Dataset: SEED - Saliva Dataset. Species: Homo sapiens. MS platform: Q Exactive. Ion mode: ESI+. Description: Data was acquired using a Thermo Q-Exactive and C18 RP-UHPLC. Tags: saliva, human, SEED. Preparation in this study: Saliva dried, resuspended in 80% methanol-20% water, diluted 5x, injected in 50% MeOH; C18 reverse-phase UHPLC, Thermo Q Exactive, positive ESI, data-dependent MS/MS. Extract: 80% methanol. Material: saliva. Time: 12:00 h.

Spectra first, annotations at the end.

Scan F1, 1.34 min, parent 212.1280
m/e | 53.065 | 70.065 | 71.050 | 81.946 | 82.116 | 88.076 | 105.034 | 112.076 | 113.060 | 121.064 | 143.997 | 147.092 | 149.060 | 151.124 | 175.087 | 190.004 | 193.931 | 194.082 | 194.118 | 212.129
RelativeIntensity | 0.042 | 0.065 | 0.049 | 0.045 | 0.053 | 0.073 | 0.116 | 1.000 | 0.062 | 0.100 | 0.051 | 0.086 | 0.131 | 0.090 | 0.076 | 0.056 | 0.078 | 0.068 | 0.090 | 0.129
assignment | - | C4H8N+ | C4H7O+ | - | - | C4H10NO+ | C7H5O+ | C6H10NO+ | C6H9O2+ (loss of C5H9NO) | C8H9O+ (loss of C3H9NO2) | - | - | C9H9O2+ (loss of C2H9NO) | - | - | - | - | - | C11H16NO2+ (loss of H2O) | C11H18NO3+ (precursor)
Scan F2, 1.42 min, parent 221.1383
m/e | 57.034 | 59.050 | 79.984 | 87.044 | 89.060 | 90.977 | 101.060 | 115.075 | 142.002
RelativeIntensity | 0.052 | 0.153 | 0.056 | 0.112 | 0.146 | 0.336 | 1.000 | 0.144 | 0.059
assignment | C3H5O+ | C3H7O+ | - | C4H7O2+ | C4H9O2+ | - | C5H9O2+ | C6H11O2+ | -
Scan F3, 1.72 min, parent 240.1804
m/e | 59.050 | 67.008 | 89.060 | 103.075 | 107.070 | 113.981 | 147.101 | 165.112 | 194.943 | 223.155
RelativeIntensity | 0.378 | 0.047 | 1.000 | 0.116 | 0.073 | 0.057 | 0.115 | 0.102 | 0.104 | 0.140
assignment | C3H7O+ | - | C4H9O2+ | C5H11O2+ | C4H11O3+ | - | C7H15O3+ (loss of C3H11NO2) | C7H17O4+ (loss of C3H9NO) | - | C10H23O5+ (loss of NH3)
Scan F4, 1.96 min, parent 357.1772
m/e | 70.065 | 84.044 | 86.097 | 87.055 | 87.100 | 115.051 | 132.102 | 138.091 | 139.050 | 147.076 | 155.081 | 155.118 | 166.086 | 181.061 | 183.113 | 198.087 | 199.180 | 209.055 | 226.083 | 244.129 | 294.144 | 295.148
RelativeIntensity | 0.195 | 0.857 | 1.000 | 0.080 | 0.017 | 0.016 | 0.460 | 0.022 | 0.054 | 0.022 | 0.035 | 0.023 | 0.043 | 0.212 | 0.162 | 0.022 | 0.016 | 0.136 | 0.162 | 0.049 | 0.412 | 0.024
assignment | C4H8N+ | C4H6NO+ | C5H12N+ | C3H7N2O+ | - | - | C6H14NO2+ | - | C6H7N2O2+ | - | - | - | C9H12NO2+ | C8H9N2O3+ | C9H15N2O2+ | - | - | C9H9N2O4+ | C9H12N3O4+ | C10H18N3O4+ | C14H20N3O4+ (loss of CH5NO2) | -
Scan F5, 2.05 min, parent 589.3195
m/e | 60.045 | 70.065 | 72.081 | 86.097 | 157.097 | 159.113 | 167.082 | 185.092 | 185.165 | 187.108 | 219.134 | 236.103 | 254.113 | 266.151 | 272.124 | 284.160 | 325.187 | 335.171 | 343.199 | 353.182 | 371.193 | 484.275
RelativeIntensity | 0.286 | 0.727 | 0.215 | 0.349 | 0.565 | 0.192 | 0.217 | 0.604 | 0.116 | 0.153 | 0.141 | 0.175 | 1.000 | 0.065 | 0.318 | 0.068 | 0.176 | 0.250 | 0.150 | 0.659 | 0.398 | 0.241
assignment | C2H6NO+ | C4H8N+ | C4H10N+ | C5H12N+ | C7H13N2O2+ | C7H15N2O2+ | C8H11N2O2+ | C8H13N2O3+ | C10H21N2O+ | C8H15N2O3+ | C9H19N2O4+ | C11H14N3O3+ | C11H16N3O4+ | C13H20N3O3+ | C11H18N3O5+ | C13H22N3O4+ | C15H25N4O4+ | - | C15H27N4O5+ | - | C16H27N4O6+ | C22H38N5O7+
Scan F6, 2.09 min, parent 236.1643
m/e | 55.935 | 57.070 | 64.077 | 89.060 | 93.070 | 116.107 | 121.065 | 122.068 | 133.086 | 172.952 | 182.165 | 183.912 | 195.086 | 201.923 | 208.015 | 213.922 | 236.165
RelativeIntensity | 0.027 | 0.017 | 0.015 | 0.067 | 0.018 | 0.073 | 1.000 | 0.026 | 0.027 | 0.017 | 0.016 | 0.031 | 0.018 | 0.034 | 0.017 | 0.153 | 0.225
assignment | - | - | - | - | - | C6H14NO+ | C8H9O+ | - | - | - | - | - | - | - | - | - | C14H22NO2+ (precursor)
Scan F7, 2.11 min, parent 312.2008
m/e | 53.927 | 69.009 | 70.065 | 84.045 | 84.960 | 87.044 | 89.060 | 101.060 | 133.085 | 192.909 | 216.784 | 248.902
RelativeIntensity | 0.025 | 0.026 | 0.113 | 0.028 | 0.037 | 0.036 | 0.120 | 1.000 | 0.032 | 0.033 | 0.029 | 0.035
assignment | - | - | - | - | - | - | C4H9O2+ | C5H9O2+ | - | - | - | -
Scan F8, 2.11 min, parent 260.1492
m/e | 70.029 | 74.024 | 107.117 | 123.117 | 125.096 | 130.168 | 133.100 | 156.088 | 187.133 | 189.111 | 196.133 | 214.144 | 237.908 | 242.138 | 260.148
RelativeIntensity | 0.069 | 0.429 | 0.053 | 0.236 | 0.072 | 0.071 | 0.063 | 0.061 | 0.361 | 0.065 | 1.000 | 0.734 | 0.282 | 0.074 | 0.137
assignment | C3H4NO+ | C2H4NO2+ | - | C9H15+ | C8H13O+ | - | C10H13+ | - | C10H19O3+ (loss of C2H3NO2) | - | C11H18NO2+ (loss of CH2O2 + H2O) | C11H20NO3+ (loss of CH2O2) | - | C12H20NO4+ (loss of H2O) | C12H22NO5+ (precursor)
Scan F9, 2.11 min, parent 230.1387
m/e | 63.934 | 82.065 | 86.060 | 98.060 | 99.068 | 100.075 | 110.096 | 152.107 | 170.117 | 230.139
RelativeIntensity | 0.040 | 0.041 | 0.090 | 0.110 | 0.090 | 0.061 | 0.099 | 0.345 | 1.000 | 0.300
assignment | - | C5H8N+ | C4H8NO+ | C5H8NO+ | - | C5H10NO+ | C7H12N+ | C9H14NO+ (loss of C2H6O3) | C9H16NO2+ (loss of C2H4O2) | C11H20NO4+ (precursor)
Scan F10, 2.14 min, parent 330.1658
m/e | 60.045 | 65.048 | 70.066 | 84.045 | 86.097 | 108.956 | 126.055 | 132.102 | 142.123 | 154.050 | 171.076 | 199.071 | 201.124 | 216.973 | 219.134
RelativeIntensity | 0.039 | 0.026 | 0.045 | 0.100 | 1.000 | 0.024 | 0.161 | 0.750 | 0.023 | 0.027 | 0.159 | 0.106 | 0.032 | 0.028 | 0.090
assignment | - | - | C4H8N+ | C4H6NO+ | C5H12N+ | - | C6H8NO2+ | C6H14NO2+ | - | - | C7H11N2O3+ | C8H11N2O4+ | - | - | C9H19N2O4+
Scan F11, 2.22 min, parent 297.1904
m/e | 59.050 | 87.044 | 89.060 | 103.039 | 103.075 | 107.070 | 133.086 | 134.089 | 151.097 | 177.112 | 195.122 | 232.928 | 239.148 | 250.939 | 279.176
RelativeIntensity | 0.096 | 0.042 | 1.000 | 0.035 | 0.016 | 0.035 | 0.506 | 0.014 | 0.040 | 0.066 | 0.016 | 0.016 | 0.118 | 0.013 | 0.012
assignment | C3H7O+ | C4H7O2+ | C4H9O2+ | - | - | - | C6H13O3+ | - | C6H15O4+ | C8H17O4+ | - | - | C10H23O6+ (loss of C3H6O) | - | -
Scan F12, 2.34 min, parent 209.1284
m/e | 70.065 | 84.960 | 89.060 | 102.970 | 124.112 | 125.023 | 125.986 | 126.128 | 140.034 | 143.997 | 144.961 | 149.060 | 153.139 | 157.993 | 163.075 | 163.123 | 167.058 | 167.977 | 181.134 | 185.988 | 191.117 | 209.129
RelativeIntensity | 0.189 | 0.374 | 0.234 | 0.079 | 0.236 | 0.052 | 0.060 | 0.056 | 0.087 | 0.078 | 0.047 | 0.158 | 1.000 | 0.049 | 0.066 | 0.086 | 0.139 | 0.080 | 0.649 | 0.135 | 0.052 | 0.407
assignment | C4H8N+ | - | - | - | C8H14N+ (loss of C3H3NO2) | - | - | C8H16N+ (loss of C3HNO2) | - | - | - | C9H9O2+ (loss of C2H8N2) | C9H17N2+ (loss of C2O2) | - | C10H11O2+ (loss of CH6N2) | C10H15N2+ (loss of CH2O2) | - | - | C10H17N2O+ (loss of CO) | - | C11H15N2O+ (loss of H2O) | C11H17N2O2+ (precursor)
Scan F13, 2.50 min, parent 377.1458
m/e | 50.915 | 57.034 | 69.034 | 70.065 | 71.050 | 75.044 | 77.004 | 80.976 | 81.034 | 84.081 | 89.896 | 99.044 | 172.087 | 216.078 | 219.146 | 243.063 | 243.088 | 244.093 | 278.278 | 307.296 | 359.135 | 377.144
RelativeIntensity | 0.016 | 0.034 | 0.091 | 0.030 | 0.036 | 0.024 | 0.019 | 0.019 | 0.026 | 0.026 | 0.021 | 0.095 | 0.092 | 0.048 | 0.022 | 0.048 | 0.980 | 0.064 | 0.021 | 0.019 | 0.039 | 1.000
assignment | - | C3H5O+ | C4H5O+ | - | C4H7O+ | C3H7O2+ | - | - | C5H5O+ | - | - | C5H7O2+ | C10H10N3+ | C11H10N3O2+ | - | - | C12H11N4O2+ (piece *n1c2nc(=O)[nH]c(=O)c-2nc2cc(C)c(C)cc21) | - | - | - | C17H19N4O5+ (loss of H2O) | C17H21N4O6+ (precursor)
Scan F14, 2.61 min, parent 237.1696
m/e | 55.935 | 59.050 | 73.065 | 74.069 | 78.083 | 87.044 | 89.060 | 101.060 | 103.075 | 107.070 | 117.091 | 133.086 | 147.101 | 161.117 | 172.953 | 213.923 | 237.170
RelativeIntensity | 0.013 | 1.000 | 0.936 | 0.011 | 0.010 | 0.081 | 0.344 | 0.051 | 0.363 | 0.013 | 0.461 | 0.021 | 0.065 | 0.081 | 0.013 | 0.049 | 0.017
assignment | - | C3H7O+ | C4H9O+ | - | - | C4H7O2+ | C4H9O2+ | - | C5H11O2+ | - | C6H13O2+ | C6H13O3+ | C7H15O3+ (loss of C4H10O2) | C8H17O3+ (loss of C3H8O2) | - | - | C11H25O5+ (precursor)
Scan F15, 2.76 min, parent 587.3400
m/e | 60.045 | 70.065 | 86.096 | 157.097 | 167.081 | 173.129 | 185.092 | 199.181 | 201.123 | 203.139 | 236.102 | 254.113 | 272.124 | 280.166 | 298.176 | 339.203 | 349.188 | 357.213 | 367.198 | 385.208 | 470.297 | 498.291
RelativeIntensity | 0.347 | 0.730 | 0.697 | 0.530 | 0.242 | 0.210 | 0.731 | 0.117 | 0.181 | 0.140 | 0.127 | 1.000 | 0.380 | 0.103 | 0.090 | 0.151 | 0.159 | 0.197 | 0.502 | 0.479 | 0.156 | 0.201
assignment | C2H6NO+ | C4H8N+ | C5H12N+ | C7H13N2O2+ | C8H11N2O2+ | C8H17N2O2+ | C8H13N2O3+ | C11H23N2O+ | C9H17N2O3+ | C9H19N2O3+ | C11H14N3O3+ | C11H16N3O4+ | C11H18N3O5+ | C14H22N3O3+ | C14H24N3O4+ | C16H27N4O4+ | - | - | - | C17H29N4O6+ | C22H40N5O6+ | C23H40N5O7+ (loss of C3H7NO2)
Scan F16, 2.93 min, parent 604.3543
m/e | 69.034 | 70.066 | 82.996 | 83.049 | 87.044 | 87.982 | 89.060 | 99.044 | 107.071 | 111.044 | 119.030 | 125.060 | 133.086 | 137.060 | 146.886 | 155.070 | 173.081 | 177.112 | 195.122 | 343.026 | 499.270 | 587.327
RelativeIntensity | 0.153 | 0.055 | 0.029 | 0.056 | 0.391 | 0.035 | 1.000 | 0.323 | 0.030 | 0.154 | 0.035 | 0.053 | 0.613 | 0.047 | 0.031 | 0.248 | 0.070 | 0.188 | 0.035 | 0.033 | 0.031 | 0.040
assignment | C4H5O+ | - | - | C5H7O+ | C4H7O2+ | - | C4H9O2+ | C5H7O2+ | - | C6H7O2+ | - | C7H9O2+ | C6H13O3+ | C8H9O2+ | - | C8H11O3+ | C8H13O4+ | C8H17O4+ | - | - | - | C26H51O14+ (loss of NH3)
Scan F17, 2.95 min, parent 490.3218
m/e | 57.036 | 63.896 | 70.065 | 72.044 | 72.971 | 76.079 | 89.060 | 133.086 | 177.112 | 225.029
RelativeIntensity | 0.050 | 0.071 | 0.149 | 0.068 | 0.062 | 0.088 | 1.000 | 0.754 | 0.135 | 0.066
assignment | - | - | - | - | - | - | C4H9O2+ | C6H13O3+ | C8H17O4+ | -
Scan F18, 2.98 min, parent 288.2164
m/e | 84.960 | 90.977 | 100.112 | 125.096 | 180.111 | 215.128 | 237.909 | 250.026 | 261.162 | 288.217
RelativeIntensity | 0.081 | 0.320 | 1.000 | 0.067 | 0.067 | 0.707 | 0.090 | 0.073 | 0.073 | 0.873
assignment | - | - | C6H14N+ | C8H13O+ | - | C11H19O4+ (loss of C4H11N) | - | - | - | C15H30NO4+ (precursor)
Scan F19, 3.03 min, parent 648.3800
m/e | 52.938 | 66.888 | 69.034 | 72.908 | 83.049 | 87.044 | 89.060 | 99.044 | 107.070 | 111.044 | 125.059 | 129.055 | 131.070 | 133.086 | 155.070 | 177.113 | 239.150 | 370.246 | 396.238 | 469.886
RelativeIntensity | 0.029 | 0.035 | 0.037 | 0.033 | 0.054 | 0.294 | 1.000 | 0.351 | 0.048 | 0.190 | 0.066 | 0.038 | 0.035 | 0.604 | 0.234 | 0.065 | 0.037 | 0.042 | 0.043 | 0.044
assignment | - | - | - | - | C5H7O+ | C4H7O2+ | C4H9O2+ | C5H7O2+ | C4H11O3+ | C6H7O2+ | C7H9O2+ | - | - | C6H13O3+ | C8H11O3+ | C8H17O4+ | - | - | - | -
Scan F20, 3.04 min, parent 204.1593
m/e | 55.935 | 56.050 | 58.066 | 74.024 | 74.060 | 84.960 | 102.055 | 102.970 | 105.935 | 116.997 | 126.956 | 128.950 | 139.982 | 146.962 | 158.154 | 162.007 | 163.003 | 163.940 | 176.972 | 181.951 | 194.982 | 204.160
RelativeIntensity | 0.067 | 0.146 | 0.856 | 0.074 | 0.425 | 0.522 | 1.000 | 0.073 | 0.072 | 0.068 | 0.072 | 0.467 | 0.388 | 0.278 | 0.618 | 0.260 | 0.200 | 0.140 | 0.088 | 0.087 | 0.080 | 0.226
assignment | - | C3H6N+ | C3H8N+ | C2H4NO2+ | C3H8NO+ | - | C4H8NO2+ | - | - | - | - | - | - | - | C9H20NO+ (loss of CH2O2) | - | - | - | - | - | - | C10H22NO3+ (precursor)

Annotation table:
F1 (212.1280): The ion is C11H18NO3+.
F2 (221.1383): C10H21O5+; most likely C10H20O5 as [M+H]+. No structure assigned.
Ranked candidates for C10H20O5 [M+H]+: 7% 2-[2-(2-methoxyethoxy)ethoxy]ethyl propanoate, CCC(=O)OCCOCCOCCOC; 5% 1-[2-[2-(2-methoxyethoxy)ethoxy]ethoxy]propan-2-one, COCCOCCOCCOCC(C)=O (in silico); 88% other
F3 (240.1804): C10H26NO5+; most likely C10H22O5 as [M+NH4]+. No structure assigned.
Ranked candidates for C10H22O5 [M+NH4]+: 13% CC(O)COC(C)COCCOCCO (in silico); 8% Tetraglyme, COCCOCCOCCOCCOC; 79% other
F4 (357.1772): C15H25N4O6+; most likely C15H24N4O6 as [M+H]+. No structure assigned.
F5 (589.3195): C25H45N6O10+; most likely C25H44N6O10 as [M+H]+. No structure assigned. Likely class: Polypeptides.
F6 (236.1643): The ion is C14H22NO2+. Likely class: Phenols. Possibly formed in the source.
F7 (312.2008): C13H30NO7+; most likely C13H26O7 as [M+NH4]+. No structure assigned.
Ranked candidates for C13H26O7 [M+NH4]+: 15% CCOC(=O)CCOCCOCCOCCOCCO; 13% CCC(=O)OCCOCCOCCOCCOCCO (in silico); 72% other
F8 (260.1492): C12H22NO5+; most likely C12H21NO5 as [M+H]+. No structure assigned.
F9 (230.1387): The ion is C11H20NO4+.
F10 (330.1658): C14H24N3O6+; most likely C14H23N3O6 as [M+H]+. No structure assigned.
Ranked candidates for C14H23N3O6 [M+H]+: 7% CC(C)CC(NC(=O)C(CO)NC(=O)C1CCC(=O)N1)C(=O)O (in silico); 7% CCC(C)C(NC(=O)C(CO)NC(=O)C1CCC(=O)N1)C(=O)O (in silico); 86% other
F11 (297.1904): The ion is C13H29O7+. Likely class: Organooxygen compounds.
F12 (209.1284): The ion is C11H17N2O2+.
F13 (377.1458): [M+H]+, C17H20N4O6, Cc1cc2nc3c(=O)[nH]c(=O)nc-3n(CC(O)C(O)C(O)CO)c2cc1C, Riboflavin [level 2]. Class: Pteridines and derivatives.
F14 (237.1696): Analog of 2,5,8,11,14-Pentaoxahexadecan-16-ol (COCCOCCOCCOCCOCCO); mass difference -15.9949, -O. Likely C11H24O5, observed as [M+H]+. Reads as one oxygen fewer (a deoxy form). The formula is firmer than the structure.
F15 (587.3400): C26H47N6O9+; most likely C26H46N6O9 as [M+H]+. No structure assigned.
F16 (604.3543): C26H54NO14+; most likely C26H50O14 as [M+NH4]+. No structure assigned.
F17 (490.3218): C21H48NO11+; most likely C21H44O11 as [M+NH4]+. No structure assigned. Likely class: Organooxygen compounds.
Ranked candidates for C21H44O11 [M+NH4]+: 30% COCCOCCOCCOCCOCCOCCOCCOCCOCCOCCO; 3% OCCOCCOCCOCCOCCCOCCOCCOCCOCCOCCO (in silico); 3% CC(O)COCCOCCOCCOCCOCCOCCOCCOCCOCCO; 64% other
F18 (288.2164): The ion is C15H30NO4+. Likely class: Fatty Acyls.
F19 (648.3800): C28H58NO15+; most likely C28H54O15 as [M+NH4]+. No structure assigned.
Ranked candidates for C28H54O15 [M+NH4]+: 14% OCCOCCOCCOCCOCCOCCOC1COC2C(OCCOCCOCCOCCOCCO)COC12 (in silico); 86% other
F20 (204.1593): C10H22NO3+; most likely C10H21NO3 as [M+H]+. No structure assigned.
Ranked candidates for C10H21NO3 [M+H]+: 21% 2-amino-4-hexoxybutanoic acid, CCCCCCOCCC(N)C(=O)O; 79% other
